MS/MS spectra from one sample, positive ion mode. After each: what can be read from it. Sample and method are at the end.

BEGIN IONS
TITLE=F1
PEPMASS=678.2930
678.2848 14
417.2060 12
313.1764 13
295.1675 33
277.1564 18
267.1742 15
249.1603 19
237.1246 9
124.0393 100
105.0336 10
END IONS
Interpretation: No annotation. RT 4.1 min.

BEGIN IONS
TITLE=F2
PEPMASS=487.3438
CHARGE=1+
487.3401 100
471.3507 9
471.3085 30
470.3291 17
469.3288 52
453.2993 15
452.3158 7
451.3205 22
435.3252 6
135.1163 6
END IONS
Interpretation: Ion formula C30H47O5+; adduct and structure open. RT 4.1 min.
Peaks:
- 451.3205 C30H43O3+ loss of 2 H2O
- 453.2993 C29H41O4+ loss of CH6O
- 469.3288 C30H45O4+ loss of H2O
- 471.3085 C29H43O5+ loss of CH4
- 487.3401 C30H47O5+ precursor
Possible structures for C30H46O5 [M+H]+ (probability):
- Quillaic acid, CC1(C)CCC2(C(=O)O)C(O)CC3(C)C(=CCC4C5(C)CCC(O)C(C)(C=O)C5CCC43C)C2C1 (0.24)
- not listed (0.76)

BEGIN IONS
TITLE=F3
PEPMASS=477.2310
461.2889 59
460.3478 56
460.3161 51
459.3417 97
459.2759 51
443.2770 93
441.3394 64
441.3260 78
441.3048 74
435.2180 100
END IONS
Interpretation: Unknown. RT 4.0 min.

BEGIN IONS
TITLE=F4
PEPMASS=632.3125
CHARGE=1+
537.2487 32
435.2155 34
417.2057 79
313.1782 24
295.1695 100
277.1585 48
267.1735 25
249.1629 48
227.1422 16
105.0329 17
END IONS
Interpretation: Ion C33H46NO11+, likely [M+NH4]+ of C33H42O11; structure open. RT 3.9 min.
Peaks:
- 105.0329 C7H5O+
- 227.1422 C16H19O+
- 249.1629 C19H21+
- 267.1735 C19H23O+
- 277.1585 C20H21O+
- 295.1695 C20H23O2+
- 313.1782 C20H25O3+
- 435.2155 C27H31O5+
- 537.2487 C31H37O8+ loss of C2H9NO3

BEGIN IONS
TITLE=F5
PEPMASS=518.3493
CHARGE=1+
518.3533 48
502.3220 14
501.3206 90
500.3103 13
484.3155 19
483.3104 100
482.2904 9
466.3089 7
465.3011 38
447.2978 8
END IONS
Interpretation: Ion C30H48NO6+, likely [M+NH4]+ of C30H44O6; structure open. RT 4.1 min.
Peaks:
- 465.3011 C30H41O4+ loss of 2 H2O + NH3
- 483.3104 C30H43O5+ loss of H2O + NH3
- 500.3103 C30H44O6+•
- 501.3206 C30H45O6+ loss of NH3
- 518.3533 C30H48NO6+ precursor

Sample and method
Source given for the study: eudicotyledons
Mass spectrometer: Maxis II q-TOF
Preparation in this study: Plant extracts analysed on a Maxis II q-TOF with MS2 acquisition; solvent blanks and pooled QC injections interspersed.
Study: Various plant parts
